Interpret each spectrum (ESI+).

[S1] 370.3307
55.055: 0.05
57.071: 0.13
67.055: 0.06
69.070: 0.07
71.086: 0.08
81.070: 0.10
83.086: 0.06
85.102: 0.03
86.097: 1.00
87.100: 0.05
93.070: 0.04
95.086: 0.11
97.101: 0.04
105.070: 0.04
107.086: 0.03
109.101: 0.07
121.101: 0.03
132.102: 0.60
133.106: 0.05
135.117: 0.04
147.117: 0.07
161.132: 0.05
Likely formula C22H43NO3 ([M+H]+, ion C22H44NO3+). Class: Carboxylic acids and derivatives. It comes off at 200 s.
Peak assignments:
  161.132 = C12H17+
  147.117 = C11H15+
  132.102 = C6H14NO2+
  109.101 = C8H13+
  105.070 = C8H9+
  97.101 = C7H13+
  95.086 = C7H11+
  86.097 = C5H12N+
  83.086 = C6H11+
  81.070 = C6H9+
  71.086 = C5H11+
  69.070 = C5H9+
  67.055 = C5H7+
  57.071 = C4H9+
  55.055 = C4H7+
Chance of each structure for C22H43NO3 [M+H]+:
  Leu-C16:0, CCCCCCCCCCCCCCCC(=O)NC(CC(C)C)C(=O)O, p=0.30
  N-Palmitoyl isoleucine, CCCCCCCCCCCCCCCC(=O)NC(C(=O)O)C(C)CC, p=0.09
  other, p=0.61

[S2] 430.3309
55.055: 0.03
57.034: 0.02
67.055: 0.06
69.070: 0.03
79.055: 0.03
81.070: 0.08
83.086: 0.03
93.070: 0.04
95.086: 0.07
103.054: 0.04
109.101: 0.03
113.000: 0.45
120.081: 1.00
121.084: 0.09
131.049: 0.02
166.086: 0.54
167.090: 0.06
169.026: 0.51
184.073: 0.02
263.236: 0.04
Likely formula C27H43NO3 ([M+H]+, ion C27H44NO3+). Class: Carboxylic acids and derivatives. It comes off at 201 s.
Peak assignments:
  166.086 = C9H12NO2+
  120.081 = C8H10N+
  95.086 = C7H11+
  81.070 = C6H9+
  67.055 = C5H7+

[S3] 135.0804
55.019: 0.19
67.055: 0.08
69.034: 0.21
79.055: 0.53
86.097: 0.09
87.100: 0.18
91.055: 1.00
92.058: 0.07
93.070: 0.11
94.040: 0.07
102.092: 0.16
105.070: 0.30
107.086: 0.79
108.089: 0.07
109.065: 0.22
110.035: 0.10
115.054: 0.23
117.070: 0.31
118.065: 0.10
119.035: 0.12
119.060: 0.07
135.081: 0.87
Composition C9H11O+; not identified further. It comes off at 204 s.
Peak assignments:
  135.081 = C9H11O+ (precursor)
  117.070 = C9H9+ loss of H2O
  109.065 = C7H9O+ loss of C2H2
  107.086 = C8H11+ loss of CO
  105.070 = C8H9+ loss of CH2O
  93.070 = C7H9+ loss of C2H2O
  91.055 = C7H7+ loss of C2H4O
  79.055 = C6H7+ loss of C3H4O
  69.034 = C4H5O+ loss of C5H6
  67.055 = C5H7+ loss of C4H4O
  55.019 = C3H3O+ loss of C6H8

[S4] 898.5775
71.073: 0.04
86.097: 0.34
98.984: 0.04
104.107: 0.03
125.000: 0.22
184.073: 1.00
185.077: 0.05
No annotation. It comes off at 205 s.

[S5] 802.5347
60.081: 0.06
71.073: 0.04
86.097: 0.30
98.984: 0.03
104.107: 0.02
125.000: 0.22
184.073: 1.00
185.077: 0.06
phosphatidylcholine; PC 38:8; C46H76NO8P; [M+H]+. It comes off at 213 s.
Peak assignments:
  184.073 = C5H15NO4P+
  125.000 = C2H6O4P+
  86.097 = C5H12N+
  60.081 = C3H10N+

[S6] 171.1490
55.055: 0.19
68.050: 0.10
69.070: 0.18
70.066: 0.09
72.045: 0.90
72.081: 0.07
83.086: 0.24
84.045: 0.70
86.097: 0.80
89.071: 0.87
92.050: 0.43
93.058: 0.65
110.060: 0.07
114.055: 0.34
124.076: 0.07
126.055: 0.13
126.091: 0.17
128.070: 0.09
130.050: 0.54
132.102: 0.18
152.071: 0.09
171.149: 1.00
Composition C9H19N2O+; not identified further. Possibly formed in the source. It comes off at 213 s.
Peak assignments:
  171.149 = C9H19N2O+ (precursor)
  126.091 = C7H12NO+ loss of C2H7N
  93.058 = C6H7N+•
  92.050 = C6H6N+ loss of C3H13NO
  89.071 = C3H9N2O+ loss of C6H10
  86.097 = C5H12N+ loss of C4H7NO
  84.045 = C4H6NO+ loss of C5H13N
  83.086 = C6H11+ loss of C3H8N2O
  72.081 = C4H10N+ loss of C5H9NO
  72.045 = C3H6NO+ loss of C6H13N
  70.066 = C4H8N+ loss of C5H11NO
  69.070 = C5H9+ loss of C4H10N2O
  68.050 = C4H6N+ loss of C5H13NO
  55.055 = C4H7+ loss of C5H12N2O

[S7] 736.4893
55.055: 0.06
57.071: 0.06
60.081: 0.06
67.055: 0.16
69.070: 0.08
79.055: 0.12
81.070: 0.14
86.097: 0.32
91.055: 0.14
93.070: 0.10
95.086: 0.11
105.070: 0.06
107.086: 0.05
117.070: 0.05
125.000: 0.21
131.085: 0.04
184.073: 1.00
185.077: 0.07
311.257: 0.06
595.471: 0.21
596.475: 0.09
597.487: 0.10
Composition C41H71NO8P+; not identified further. Class: Glycerophospholipids. It comes off at 215 s.
Peak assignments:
  597.487 = C39H65O4+ loss of C2H6NO4P
  311.257 = C19H35O3+
  184.073 = C5H15NO4P+
  131.085 = C10H11+
  125.000 = C2H6O4P+
  117.070 = C9H9+
  107.086 = C8H11+
  105.070 = C8H9+
  95.086 = C7H11+
  93.070 = C7H9+
  91.055 = C7H7+
  86.097 = C5H12N+
  81.070 = C6H9+
  79.055 = C6H7+
  69.070 = C5H9+
  67.055 = C5H7+
  60.081 = C3H10N+
  57.071 = C4H9+
  55.055 = C4H7+

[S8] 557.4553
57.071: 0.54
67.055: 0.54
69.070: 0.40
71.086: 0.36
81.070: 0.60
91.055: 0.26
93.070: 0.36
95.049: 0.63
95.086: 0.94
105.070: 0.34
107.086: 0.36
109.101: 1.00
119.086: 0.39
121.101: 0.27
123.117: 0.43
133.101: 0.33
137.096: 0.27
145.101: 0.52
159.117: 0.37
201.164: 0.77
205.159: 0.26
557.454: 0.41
Composition C36H61O4+; not identified further. It comes off at 215 s.
Peak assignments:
  557.454 = C36H61O4+ (precursor)
  205.159 = C14H21O+
  201.164 = C15H21+
  159.117 = C12H15+
  145.101 = C11H13+
  137.096 = C9H13O+
  133.101 = C10H13+
  123.117 = C9H15+
  121.101 = C9H13+
  119.086 = C9H11+
  109.101 = C8H13+
  107.086 = C8H11+
  105.070 = C8H9+
  95.086 = C7H11+
  95.049 = C6H7O+
  93.070 = C7H9+
  91.055 = C7H7+
  81.070 = C6H9+
  71.086 = C5H11+
  69.070 = C5H9+
  67.055 = C5H7+
  57.071 = C4H9+

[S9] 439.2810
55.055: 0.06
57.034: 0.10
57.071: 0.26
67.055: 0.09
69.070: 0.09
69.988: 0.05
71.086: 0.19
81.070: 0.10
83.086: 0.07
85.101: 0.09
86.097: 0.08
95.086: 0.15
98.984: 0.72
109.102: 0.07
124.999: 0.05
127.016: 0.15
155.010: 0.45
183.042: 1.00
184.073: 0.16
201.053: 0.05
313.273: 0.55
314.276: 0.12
Likely formula C21H43O7P ([M+H]+, ion C21H44O7P+). Class: Glycerophospholipids. It comes off at 217 s.
Peak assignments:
  313.273 = C19H37O3+ loss of C2H7O4P
  201.053 = C5H14O6P+
  184.073 = C9H12O4+•
  183.042 = C5H12O5P+
  155.010 = C3H8O5P+
  127.016 = C2H8O4P+
  124.999 = C2H6O4P+
  109.102 = C8H13+
  98.984 = H4O4P+
  95.086 = C7H11+
  85.101 = C6H13+
  83.086 = C6H11+
  81.070 = C6H9+
  71.086 = C5H11+
  69.070 = C5H9+
  67.055 = C5H7+
  57.071 = C4H9+
  57.034 = C3H5O+
  55.055 = C4H7+
Chance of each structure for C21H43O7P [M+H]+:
  CCCCCCCCCCCCCCCC(=O)OCC(O)COP(=O)(O)OCC, p=0.44
  CCCCCCCCCCCCCCCC(=O)OCC(O)COP(=O)(OC)OC, p=0.16
  other, p=0.40

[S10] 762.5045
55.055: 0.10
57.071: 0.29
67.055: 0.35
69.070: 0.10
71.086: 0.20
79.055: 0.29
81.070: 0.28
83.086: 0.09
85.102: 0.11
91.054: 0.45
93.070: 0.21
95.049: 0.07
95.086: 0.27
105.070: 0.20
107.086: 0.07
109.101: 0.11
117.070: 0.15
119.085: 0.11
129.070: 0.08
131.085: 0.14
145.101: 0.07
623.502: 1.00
Composition C43H73NO8P+; not identified further. It comes off at 227 s.
Peak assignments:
  623.502 = C41H67O4+ loss of C2H6NO4P
  145.101 = C11H13+
  131.085 = C10H11+
  129.070 = C10H9+
  119.085 = C9H11+
  117.070 = C9H9+
  109.101 = C8H13+
  107.086 = C8H11+
  105.070 = C8H9+
  95.086 = C7H11+
  95.049 = C6H7O+
  93.070 = C7H9+
  91.054 = C7H7+
  85.102 = C6H13+
  83.086 = C6H11+
  81.070 = C6H9+
  79.055 = C6H7+
  71.086 = C5H11+
  69.070 = C5H9+
  67.055 = C5H7+
  57.071 = C4H9+
  55.055 = C4H7+

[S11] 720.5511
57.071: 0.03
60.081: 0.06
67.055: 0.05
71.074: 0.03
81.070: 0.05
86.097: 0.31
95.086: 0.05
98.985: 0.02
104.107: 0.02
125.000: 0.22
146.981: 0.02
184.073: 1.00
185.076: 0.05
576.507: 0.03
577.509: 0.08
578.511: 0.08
Composition C39H79NO8P+; not identified further. Class: Glycerophospholipids. It comes off at 237 s.
Peak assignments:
  184.073 = C5H15NO4P+
  125.000 = C2H6O4P+
  95.086 = C7H11+
  86.097 = C5H12N+
  81.070 = C6H9+
  67.055 = C5H7+
  60.081 = C3H10N+

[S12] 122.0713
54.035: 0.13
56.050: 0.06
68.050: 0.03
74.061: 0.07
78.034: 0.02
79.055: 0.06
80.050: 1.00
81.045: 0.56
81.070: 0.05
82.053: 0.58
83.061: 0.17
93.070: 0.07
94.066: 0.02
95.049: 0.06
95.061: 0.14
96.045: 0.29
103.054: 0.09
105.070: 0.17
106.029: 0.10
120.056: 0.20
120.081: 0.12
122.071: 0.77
Composition C6H8N3+; not identified further. It comes off at 237 s.
Peak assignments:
  122.071 = C6H8N3+ (precursor)
  95.061 = C5H7N2+ loss of HCN
  83.061 = C4H7N2+ loss of C2HN
  81.045 = C4H5N2+ loss of C2H3N
  80.050 = C5H6N+ loss of CH2N2
  56.050 = C3H6N+ loss of C3H2N2
  54.035 = C3H4N+ loss of C3H4N2

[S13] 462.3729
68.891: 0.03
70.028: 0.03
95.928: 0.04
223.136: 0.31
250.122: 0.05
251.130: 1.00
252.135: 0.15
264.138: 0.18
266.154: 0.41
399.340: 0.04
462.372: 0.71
Formula only (level 4): C32H47NO, [M+H]+. It comes off at 281 s.
Peak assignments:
  462.372 = C32H48NO+ (precursor)
  266.154 = C18H20NO+ loss of C14H28
  264.138 = C18H18NO+ loss of C14H30
  251.130 = C17H17NO+•
  250.122 = C17H16NO+
  223.136 = C16H17N+•

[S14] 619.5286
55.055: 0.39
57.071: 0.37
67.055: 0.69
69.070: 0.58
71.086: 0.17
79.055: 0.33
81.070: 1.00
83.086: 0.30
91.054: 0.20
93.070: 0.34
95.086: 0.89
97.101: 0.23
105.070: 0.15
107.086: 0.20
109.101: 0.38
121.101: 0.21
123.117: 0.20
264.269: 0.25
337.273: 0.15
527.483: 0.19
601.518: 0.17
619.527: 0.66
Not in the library, but it fragments like DG 36:2 offset by -2.0157 = -H2. So [M+H]+ of C39H70O5. Reads as two fewer hydrogens (one more ring or double bond). The formula is firmer than the structure. It comes off at 282 s.
Peak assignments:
  619.527 = C39H71O5+ (precursor)
  123.117 = C9H15+
  121.101 = C9H13+
  109.101 = C8H13+
  107.086 = C8H11+
  105.070 = C8H9+
  97.101 = C7H13+
  95.086 = C7H11+
  93.070 = C7H9+
  91.054 = C7H7+
  83.086 = C6H11+
  81.070 = C6H9+
  79.055 = C6H7+
  71.086 = C5H11+
  69.070 = C5H9+
  67.055 = C5H7+
  57.071 = C4H9+
  55.055 = C4H7+

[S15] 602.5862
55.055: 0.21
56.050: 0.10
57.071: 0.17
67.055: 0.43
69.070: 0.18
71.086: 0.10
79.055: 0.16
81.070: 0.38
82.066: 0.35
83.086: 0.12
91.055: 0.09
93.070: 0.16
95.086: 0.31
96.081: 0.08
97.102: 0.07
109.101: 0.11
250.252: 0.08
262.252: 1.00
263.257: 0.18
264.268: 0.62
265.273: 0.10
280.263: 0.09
Composition C40H76NO2+; not identified further. Class: Fatty Acyls. It comes off at 291 s.
Peak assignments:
  280.263 = C18H34NO+
  264.268 = C18H34N+
  262.252 = C18H32N+
  250.252 = C17H32N+
  109.101 = C8H13+
  97.102 = C7H13+
  96.081 = C6H10N+
  95.086 = C7H11+
  93.070 = C7H9+
  91.055 = C7H7+
  83.086 = C6H11+
  82.066 = C5H8N+
  81.070 = C6H9+
  79.055 = C6H7+
  71.086 = C5H11+
  69.070 = C5H9+
  67.055 = C5H7+
  57.071 = C4H9+
  56.050 = C3H6N+
  55.055 = C4H7+

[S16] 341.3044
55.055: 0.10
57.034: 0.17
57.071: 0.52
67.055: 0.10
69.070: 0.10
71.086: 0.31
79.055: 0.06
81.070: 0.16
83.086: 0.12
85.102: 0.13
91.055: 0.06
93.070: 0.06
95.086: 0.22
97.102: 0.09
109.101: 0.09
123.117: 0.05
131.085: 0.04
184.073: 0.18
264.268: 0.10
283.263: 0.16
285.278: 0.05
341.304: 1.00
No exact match. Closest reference: MG 22:0 ([M+H-H2O]+ 397.3676), shifted by -56.0626 (-C4H8). Ion formula C21H41O3+. The link is tentative. It comes off at 294 s.
Peak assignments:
  341.304 = C21H41O3+ (precursor)
  123.117 = C9H15+
  109.101 = C8H13+
  97.102 = C7H13+
  95.086 = C7H11+
  93.070 = C7H9+
  91.055 = C7H7+
  85.102 = C6H13+
  83.086 = C6H11+
  81.070 = C6H9+
  79.055 = C6H7+
  71.086 = C5H11+
  69.070 = C5H9+
  67.055 = C5H7+
  57.071 = C4H9+
  57.034 = C3H5O+
  55.055 = C4H7+

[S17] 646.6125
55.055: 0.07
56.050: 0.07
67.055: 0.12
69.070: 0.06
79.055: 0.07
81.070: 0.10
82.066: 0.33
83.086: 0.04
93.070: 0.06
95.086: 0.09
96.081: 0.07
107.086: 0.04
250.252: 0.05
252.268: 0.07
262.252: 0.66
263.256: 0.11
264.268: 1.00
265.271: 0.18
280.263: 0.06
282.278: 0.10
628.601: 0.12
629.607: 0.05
Fragments are those of a ceramide. Mass fits Cer 42:3;O2, C42H79NO3, as [M+H]+. It comes off at 301 s.
Peak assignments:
  628.601 = C42H78NO2+ loss of H2O
  282.278 = C18H36NO+
  280.263 = C18H34NO+
  264.268 = C18H34N+
  262.252 = C18H32N+
  252.268 = C17H34N+
  250.252 = C17H32N+
  107.086 = C8H11+
  96.081 = C6H10N+
  95.086 = C7H11+
  93.070 = C7H9+
  83.086 = C6H11+
  82.066 = C5H8N+
  81.070 = C6H9+
  79.055 = C6H7+
  69.070 = C5H9+
  67.055 = C5H7+
  56.050 = C3H6N+
  55.055 = C4H7+

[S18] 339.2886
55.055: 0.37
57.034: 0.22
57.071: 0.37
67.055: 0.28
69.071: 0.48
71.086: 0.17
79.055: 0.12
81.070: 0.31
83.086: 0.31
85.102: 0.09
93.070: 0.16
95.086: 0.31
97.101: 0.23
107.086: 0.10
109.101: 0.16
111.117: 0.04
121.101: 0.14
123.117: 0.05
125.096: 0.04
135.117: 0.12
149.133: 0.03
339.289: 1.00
Likely formula C21H40O4 ([M+H-H2O]+, ion C21H39O3+). Class: Glycerolipids. It comes off at 303 s.
Peak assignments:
  339.289 = C21H39O3+ (precursor)
  149.133 = C11H17+ loss of C10H22O3
  135.117 = C10H15+
  125.096 = C8H13O+
  123.117 = C9H15+
  121.101 = C9H13+
  111.117 = C8H15+
  109.101 = C8H13+
  107.086 = C8H11+
  97.101 = C7H13+
  95.086 = C7H11+
  93.070 = C7H9+
  85.102 = C6H13+
  83.086 = C6H11+
  81.070 = C6H9+
  79.055 = C6H7+
  71.086 = C5H11+
  69.071 = C5H9+
  67.055 = C5H7+
  57.071 = C4H9+
  57.034 = C3H5O+
  55.055 = C4H7+

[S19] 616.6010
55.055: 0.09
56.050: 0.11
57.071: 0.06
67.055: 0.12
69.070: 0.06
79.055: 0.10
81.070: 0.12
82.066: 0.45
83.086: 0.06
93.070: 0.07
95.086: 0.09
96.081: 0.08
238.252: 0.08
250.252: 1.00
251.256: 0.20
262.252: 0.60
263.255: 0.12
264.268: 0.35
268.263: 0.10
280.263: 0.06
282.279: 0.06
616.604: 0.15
ceramide; Cer 41:2;O2; C41H79NO3; [M+H-H2O]+. Sum composition; the individual chains are not resolved. It comes off at 304 s.
Peak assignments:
  616.604 = C41H78NO2+ (precursor)
  282.279 = C18H36NO+
  280.263 = C18H34NO+
  268.263 = C17H34NO+
  264.268 = C18H34N+
  262.252 = C18H32N+
  250.252 = C17H32N+
  96.081 = C6H10N+
  95.086 = C7H11+
  93.070 = C7H9+
  83.086 = C6H11+
  82.066 = C5H8N+
  81.070 = C6H9+
  79.055 = C6H7+
  69.070 = C5H9+
  67.055 = C5H7+
  57.071 = C4H9+
  56.050 = C3H6N+
  55.055 = C4H7+

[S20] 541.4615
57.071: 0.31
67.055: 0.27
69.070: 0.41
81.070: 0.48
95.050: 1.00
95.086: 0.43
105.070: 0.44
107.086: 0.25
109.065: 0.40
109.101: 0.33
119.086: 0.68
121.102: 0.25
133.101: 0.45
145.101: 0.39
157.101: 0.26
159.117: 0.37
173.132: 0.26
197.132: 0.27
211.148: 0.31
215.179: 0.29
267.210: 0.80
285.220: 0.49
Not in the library, but it fragments like Oleanolic acid (CC1(C)CCC2(C(=O)O)CCC3(C)C(=CCC4C5(C)CCC(O)C(C)(C)C5CCC43C)C2C1) offset by +84.0939 = +C6H12. Likely C36H60O3, observed as [M+H]+. The formula is firmer than the structure. It comes off at 311 s.
Peak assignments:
  267.210 = C20H27+
  215.179 = C16H23+
  197.132 = C15H17+
  173.132 = C13H17+
  159.117 = C12H15+
  157.101 = C12H13+
  145.101 = C11H13+
  133.101 = C10H13+
  121.102 = C9H13+
  119.086 = C9H11+
  109.101 = C8H13+
  109.065 = C7H9O+
  107.086 = C8H11+
  105.070 = C8H9+
  95.086 = C7H11+
  95.050 = C6H7O+
  81.070 = C6H9+
  69.070 = C5H9+
  67.055 = C5H7+
  57.071 = C4H9+

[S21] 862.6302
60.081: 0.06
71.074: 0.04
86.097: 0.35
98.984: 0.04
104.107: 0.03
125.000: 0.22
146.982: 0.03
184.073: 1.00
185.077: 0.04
Likely formula C50H88NO8P ([M+H]+, ion C50H89NO8P+). It comes off at 335 s.
Peak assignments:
  184.073 = C5H15NO4P+
  125.000 = C2H6O4P+
  86.097 = C5H12N+
  60.081 = C3H10N+

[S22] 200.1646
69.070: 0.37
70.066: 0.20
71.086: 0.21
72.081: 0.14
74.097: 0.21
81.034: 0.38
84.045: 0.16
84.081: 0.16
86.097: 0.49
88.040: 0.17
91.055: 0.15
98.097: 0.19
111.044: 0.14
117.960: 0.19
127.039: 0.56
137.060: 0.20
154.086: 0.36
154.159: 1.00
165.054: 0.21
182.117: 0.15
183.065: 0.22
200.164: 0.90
Likely formula C11H21NO2 ([M+H]+, ion C11H22NO2+). It comes off at 339 s.
Peak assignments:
  200.164 = C11H22NO2+ (precursor)
  154.159 = C10H20N+ loss of CH2O2
  98.097 = C6H12N+ loss of C5H10O2
  91.055 = C7H7+ loss of C4H15NO2
  88.040 = C3H6NO2+ loss of C8H16
  86.097 = C5H12N+ loss of C6H10O2
  84.081 = C5H10N+ loss of C6H12O2
  84.045 = C4H6NO+ loss of C7H16O
  81.034 = C5H5O+ loss of C6H17NO
  74.097 = C4H12N+ loss of C7H10O2
  72.081 = C4H10N+ loss of C7H12O2
  71.086 = C5H11+ loss of C6H11NO2
  70.066 = C4H8N+ loss of C7H14O2
  69.070 = C5H9+ loss of C6H13NO2

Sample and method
Species: Mus musculus
Mass spectrometer: Q Exactive Plus
Preparation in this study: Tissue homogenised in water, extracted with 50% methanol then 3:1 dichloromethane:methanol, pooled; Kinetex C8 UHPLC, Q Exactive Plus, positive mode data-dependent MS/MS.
Health: acute Chagas disease
Time: 17 days after infection
Strain: C3H/HeJ
Material: liver
Method: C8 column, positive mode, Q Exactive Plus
Treatment: infected, benznidazole
Title: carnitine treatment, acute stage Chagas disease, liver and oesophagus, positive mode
